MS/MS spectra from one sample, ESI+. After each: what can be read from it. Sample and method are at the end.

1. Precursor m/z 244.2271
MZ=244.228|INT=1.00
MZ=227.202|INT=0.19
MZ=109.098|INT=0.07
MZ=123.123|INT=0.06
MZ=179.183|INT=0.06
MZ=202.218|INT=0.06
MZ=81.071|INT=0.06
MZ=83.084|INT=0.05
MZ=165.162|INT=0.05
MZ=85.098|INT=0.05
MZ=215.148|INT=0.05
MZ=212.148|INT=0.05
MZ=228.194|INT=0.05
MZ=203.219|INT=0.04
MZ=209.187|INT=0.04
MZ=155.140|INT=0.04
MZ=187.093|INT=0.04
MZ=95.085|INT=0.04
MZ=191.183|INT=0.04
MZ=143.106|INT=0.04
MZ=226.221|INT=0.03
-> No confident match or formula. RT 5.3 min.

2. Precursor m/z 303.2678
MZ=303.266|INT=1.00 precursor
MZ=81.033|INT=0.94 C5H5O+
MZ=95.085|INT=0.36 C7H11+
MZ=285.258|INT=0.30 C21H33+ loss of H2O
MZ=81.069|INT=0.26 C6H9+
MZ=121.101|INT=0.21 C9H13+ loss of C12H22O
MZ=119.086|INT=0.19
MZ=97.100|INT=0.16
MZ=83.085|INT=0.16 C6H11+
MZ=93.069|INT=0.15 C7H9+
MZ=137.096|INT=0.13 C9H13O+ loss of C12H22
MZ=91.053|INT=0.13 C7H7+
MZ=109.100|INT=0.13
MZ=107.086|INT=0.11 C8H11+ loss of C13H24O
MZ=79.054|INT=0.11 C6H7+
MZ=133.101|INT=0.11 C10H13+ loss of C11H22O
MZ=123.081|INT=0.11
MZ=123.116|INT=0.11 C9H15+ loss of C12H20O
MZ=203.178|INT=0.11 C15H23+ loss of C6H12O
MZ=131.088|INT=0.11
MZ=135.082|INT=0.10
MZ=145.102|INT=0.10
-> Ion formula C21H35O+; adduct and structure open. RT 7.3 min.
Chance of each structure for C21H34O [M+H]+: 2-[(8Z,11Z)-heptadeca-8,11-dienyl]furan, CCCCCC=CCC=CCCCCCCCc1ccco1 (0.11); none of these (0.89)

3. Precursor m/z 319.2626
MZ=113.059|INT=1.00 C6H9O2+
MZ=319.264|INT=0.77 precursor
MZ=87.043|INT=0.23 C4H7O2+
MZ=223.168|INT=0.21 C14H23O2+ loss of C7H12
MZ=95.048|INT=0.18 C6H7O+
MZ=95.087|INT=0.15
MZ=93.070|INT=0.14 C7H9+
MZ=183.138|INT=0.12 C11H19O2+ loss of C10H16
MZ=245.227|INT=0.12 C18H29+ loss of C3H6O2
MZ=109.102|INT=0.11 C8H13+
MZ=121.101|INT=0.11 C9H13+ loss of C12H22O2
MZ=301.255|INT=0.11
MZ=81.070|INT=0.11 C6H9+
MZ=243.212|INT=0.11
MZ=147.117|INT=0.10 C11H15+ loss of C10H20O2
MZ=219.212|INT=0.10
MZ=114.064|INT=0.08
MZ=163.148|INT=0.08 C12H19+ loss of C9H16O2
MZ=133.100|INT=0.08
MZ=135.117|INT=0.07
MZ=283.241|INT=0.06 C21H31+ loss of 2 H2O
MZ=107.086|INT=0.06 C8H11+
-> Ion formula C21H35O2+; adduct and structure open. RT 6.5 min.

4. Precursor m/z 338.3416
MZ=338.342|INT=1.00 precursor
MZ=321.314|INT=0.18 C22H41O+ loss of NH3
MZ=303.305|INT=0.06 C22H39+ loss of H2O + NH3
MZ=322.320|INT=0.05
MZ=97.100|INT=0.04 C7H13+
MZ=109.100|INT=0.04 C8H13+
MZ=83.086|INT=0.03 C6H11+
MZ=135.117|INT=0.03 C10H15+
MZ=125.131|INT=0.03 C9H17+
MZ=226.215|INT=0.03 C14H28NO+ loss of C8H16
MZ=111.116|INT=0.03 C8H15+
MZ=149.133|INT=0.03
MZ=97.064|INT=0.03 C6H9O+
MZ=95.086|INT=0.03 C7H11+
MZ=128.107|INT=0.03 C7H14NO+
MZ=142.123|INT=0.03
MZ=114.091|INT=0.02 C6H12NO+
MZ=121.100|INT=0.02 C9H13+
MZ=198.183|INT=0.02
MZ=156.137|INT=0.02 C9H18NO+ loss of C13H26
MZ=81.069|INT=0.02 C6H9+
MZ=100.076|INT=0.02 C5H10NO+
-> C22H43NO, seen as [M+H]+: FA 22:1 amide. (fatty acid amide). RT 8.3 min.

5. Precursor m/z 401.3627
MZ=109.102|INT=1.00 C8H13+
MZ=110.103|INT=0.27
MZ=365.336|INT=0.15
MZ=127.112|INT=0.08 C8H15O+
MZ=366.352|INT=0.08
MZ=399.246|INT=0.07
MZ=239.236|INT=0.06 C16H31O+ loss of C8H18O3
MZ=162.061|INT=0.06
MZ=101.091|INT=0.05
MZ=296.285|INT=0.05
MZ=81.068|INT=0.05
MZ=82.071|INT=0.05
MZ=215.022|INT=0.05
MZ=257.218|INT=0.05
MZ=345.244|INT=0.05
MZ=83.086|INT=0.04 C6H11+
MZ=128.117|INT=0.04
MZ=399.297|INT=0.04
MZ=99.115|INT=0.04
MZ=212.249|INT=0.04
MZ=297.282|INT=0.04
MZ=364.136|INT=0.04
-> Ion formula C24H49O4+; adduct and structure open. This ion alone may not settle the call. RT 7.8 min.

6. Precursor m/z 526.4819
MZ=236.237|INT=1.00 C16H30N+
MZ=508.477|INT=0.95
MZ=509.476|INT=0.53
MZ=237.239|INT=0.41
MZ=490.461|INT=0.35 C32H60NO2+ loss of 2 H2O
MZ=224.236|INT=0.18 C15H30N+
MZ=254.247|INT=0.15 C16H32NO+
MZ=491.462|INT=0.13
MZ=478.464|INT=0.12
MZ=113.132|INT=0.10 C8H17+
MZ=225.241|INT=0.09
MZ=479.453|INT=0.09
MZ=510.474|INT=0.07
MZ=105.041|INT=0.06
MZ=248.119|INT=0.06
MZ=235.058|INT=0.06
MZ=133.089|INT=0.06
MZ=149.059|INT=0.06 C9H9O2+
MZ=490.408|INT=0.06
MZ=347.362|INT=0.05
MZ=524.314|INT=0.05
MZ=87.044|INT=0.05 C4H7O2+
-> Ion formula C32H64NO4+; adduct and structure open. RT 9.0 min.

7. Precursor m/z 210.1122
MZ=210.112|INT=1.00 precursor
MZ=96.043|INT=0.27 C5H6NO+ loss of C6H10O2
MZ=162.968|INT=0.07
MZ=195.118|INT=0.05
MZ=204.932|INT=0.05
-> C11H16NO3+; most likely C11H15NO3 as [M+H]+. No structure assigned. RT 1.9 min.

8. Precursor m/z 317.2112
MZ=287.200|INT=1.00 C19H27O2+ loss of CH2O
MZ=259.167|INT=0.67 C17H23O2+ loss of C3H6O
MZ=288.203|INT=0.38
MZ=299.198|INT=0.35 C20H27O2+ loss of H2O
MZ=317.215|INT=0.34
MZ=133.101|INT=0.33 C10H13+ loss of C10H16O3
MZ=121.101|INT=0.29 C9H13+ loss of C11H16O3
MZ=111.079|INT=0.28 C7H11O+
MZ=203.101|INT=0.21
MZ=109.104|INT=0.18
MZ=179.107|INT=0.17 C11H15O2+ loss of C9H14O
MZ=206.120|INT=0.17
MZ=135.117|INT=0.14 C10H15+ loss of C10H14O3
MZ=191.105|INT=0.14 C12H15O2+ loss of C8H14O
MZ=216.112|INT=0.12 C14H16O2+•
MZ=200.088|INT=0.12
MZ=299.284|INT=0.12
MZ=113.063|INT=0.11
MZ=139.076|INT=0.11 C8H11O2+ loss of C12H18O
MZ=217.117|INT=0.10
MZ=235.220|INT=0.10
MZ=180.105|INT=0.09
-> Ion formula C20H29O3+; adduct and structure open. RT 4.3 min.
Chance of each structure for C20H30O4 [M+H-H2O]+: 14-deoxyandrographolide, C=C1CCC2C(C)(CO)C(O)CCC2(C)C1CCC1=CCOC1=O (0.10); Deoxyandrographolide, CC1=C(CCC2=CCOC2=O)C2(C)CCC(O)C(C)(CO)C2CC1 (0.09); none of these (0.81)

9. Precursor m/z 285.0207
MZ=156.011|INT=1.00 C6H6NO2S+ loss of C4H4ClN3
MZ=285.022|INT=0.50 precursor
MZ=92.049|INT=0.24 C6H6N+ loss of C4H4ClN3O2S
MZ=108.044|INT=0.20 C6H6NO+ loss of C4H4ClN3OS
MZ=157.014|INT=0.13
MZ=130.017|INT=0.03 C4H5ClN3+ loss of C6H5NO2S
-> C10H9ClN4O2S, seen as [M+H]+. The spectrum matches Sulfaclozine, Nc1ccc(S(=O)(=O)Nc2cncc(Cl)n2)cc1 (MSI level 2). Could also be Sulfachloropyridazine (Nc1ccc(S(=O)(=O)Nc2ccc(Cl)nn2)cc1). Compound class: Benzene and substituted derivatives. RT 2.8 min.

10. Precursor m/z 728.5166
MZ=171.138|INT=1.00 C10H19O2+
MZ=728.519|INT=0.43 precursor
MZ=172.140|INT=0.10
MZ=725.421|INT=0.06
MZ=133.085|INT=0.04 C6H13O3+
MZ=726.420|INT=0.04
MZ=712.602|INT=0.02
MZ=711.493|INT=0.02
-> C36H74NO13+; most likely C36H70O13 as [M+NH4]+. No structure assigned. RT 7.0 min.
Chance of each structure for C36H70O13 [M+NH4]+: CCCCCCCC(=O)OCCOCCOCCOCCOCCOCCOCCOCCOCCOCCOC(=O)CCCCCCC (0.45); CCCCCCCC(=O)OCCOCCOCCOCCOCCOCCOCCOCCOCCOCCOC(=O)C(CC)CCCC (0.15); CCCCC(CC)C(=O)OCCOCCOCCOCCOCCOCCOCCOCCOCCOCCOC(=O)C(CC)CCCC (0.04); none of these (0.36)

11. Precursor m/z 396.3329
MZ=379.304|INT=1.00 C20H43O6+ loss of NH3
MZ=89.060|INT=0.15 C4H9O2+
MZ=133.081|INT=0.10
MZ=380.313|INT=0.10
MZ=296.294|INT=0.10 C19H38NO+ loss of CH8O5
MZ=85.101|INT=0.08 C6H13+
MZ=239.146|INT=0.08
MZ=177.111|INT=0.08 C8H17O4+
MZ=379.235|INT=0.04
MZ=396.333|INT=0.04 precursor
MZ=141.163|INT=0.04 C10H21+
MZ=239.121|INT=0.03
MZ=240.147|INT=0.03
MZ=280.784|INT=0.03
MZ=381.308|INT=0.03
MZ=79.054|INT=0.03
MZ=376.750|INT=0.03
MZ=229.204|INT=0.03
MZ=227.200|INT=0.02
MZ=287.134|INT=0.02
MZ=205.190|INT=0.02
MZ=90.068|INT=0.02
-> C20H46NO6+; most likely C20H42O6 as [M+NH4]+. No structure assigned. Likely class: Organooxygen compounds. RT 5.9 min.
Chance of each structure for C20H42O6 [M+NH4]+: 2-[2-[2-[2-(2-decoxyethoxy)ethoxy]ethoxy]ethoxy]ethanol, CCCCCCCCCCOCCOCCOCCOCCOCCO (0.35); CC(C)CCCCCCCOCCOCCOCCOCCOCCO (0.11); CCCCCCC(C)CCOCCOCCOCCOCCOCCO (0.05); CCCCC(C)CCCCOCCOCCOCCOCCOCCO (0.05); CCCCCCCC(C)COCCOCCOCCOCCOCCO (0.05); none of these (0.39)

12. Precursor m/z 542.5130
MZ=542.514|INT=1.00 precursor
MZ=524.501|INT=0.44 C33H66NO3+ loss of H2O
MZ=270.279|INT=0.17 C17H36NO+
MZ=252.266|INT=0.17 C17H34N+
MZ=525.512|INT=0.11
MZ=506.496|INT=0.08
MZ=523.468|INT=0.07
MZ=271.283|INT=0.06
MZ=507.495|INT=0.05
MZ=288.287|INT=0.05
MZ=87.044|INT=0.04 C4H7O2+
MZ=540.528|INT=0.04
MZ=240.271|INT=0.04
MZ=95.086|INT=0.04 C7H11+
MZ=522.489|INT=0.03
MZ=256.264|INT=0.03 C16H34NO+
MZ=254.251|INT=0.03
MZ=298.271|INT=0.03 C18H36NO2+
MZ=284.295|INT=0.02 C18H38NO+
MZ=268.261|INT=0.02 C17H34NO+
MZ=89.052|INT=0.02
MZ=255.247|INT=0.02
-> C33H68NO4+; most likely C33H67NO4 as [M+H]+. No structure assigned. Likely class: Sphingolipids. RT 9.0 min.

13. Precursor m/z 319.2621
MZ=85.029|INT=1.00 C4H5O2+
MZ=81.068|INT=0.37
MZ=107.084|INT=0.24
MZ=105.070|INT=0.24 C8H9+
MZ=123.117|INT=0.21 C9H15+ loss of C12H20O2
MZ=95.087|INT=0.18
MZ=135.117|INT=0.18 C10H15+ loss of C11H20O2
MZ=161.135|INT=0.17
MZ=301.249|INT=0.16
MZ=131.089|INT=0.15
MZ=283.242|INT=0.15 C21H31+ loss of 2 H2O
MZ=113.059|INT=0.13 C6H9O2+
MZ=93.066|INT=0.13
MZ=259.249|INT=0.13
MZ=121.064|INT=0.12 C8H9O+ loss of C13H26O
MZ=178.154|INT=0.11
MZ=149.093|INT=0.11
MZ=230.213|INT=0.11
MZ=129.069|INT=0.10 C10H9+ loss of C11H26O2
MZ=105.049|INT=0.10
MZ=179.169|INT=0.10
MZ=224.192|INT=0.09
-> Ion formula C21H35O2+; adduct and structure open. RT 7.1 min.

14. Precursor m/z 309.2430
MZ=95.085|INT=1.00 C7H11+
MZ=81.069|INT=0.98 C6H9+
MZ=121.101|INT=0.50 C9H13+ loss of C10H20O3
MZ=109.100|INT=0.46 C8H13+
MZ=93.070|INT=0.40 C7H9+
MZ=79.052|INT=0.37
MZ=83.085|INT=0.33 C6H11+
MZ=135.113|INT=0.33
MZ=107.084|INT=0.28 C8H11+
MZ=81.036|INT=0.22
MZ=97.064|INT=0.20 C6H9O+
MZ=149.131|INT=0.20 C11H17+ loss of C8H16O3
MZ=97.104|INT=0.19
MZ=147.119|INT=0.18
MZ=291.230|INT=0.17
MZ=137.132|INT=0.16 C10H17+ loss of C9H16O3
MZ=96.088|INT=0.15
MZ=293.247|INT=0.15
MZ=249.223|INT=0.14
MZ=83.051|INT=0.13
MZ=121.138|INT=0.13
MZ=150.139|INT=0.11
-> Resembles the [M+H-H2O]+ spectrum of Avocadene 1-acetate (C=CCCCCCCCCCCCC(O)CC(O)COC(C)=O, m/z 311.2581); the precursor differs by -H2. That gives C19H33O3+. The scaffold is a hypothesis. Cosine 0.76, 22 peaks. RT 5.8 min.

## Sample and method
Source: Homo sapiens
Acquired on: maXis
Study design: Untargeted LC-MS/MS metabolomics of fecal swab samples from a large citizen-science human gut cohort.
Material: feces
Extract: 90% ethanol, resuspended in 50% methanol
Clinical group: unhealthy (not otherwise specified)
Dataset: AmericanGut3K dataset
Accession: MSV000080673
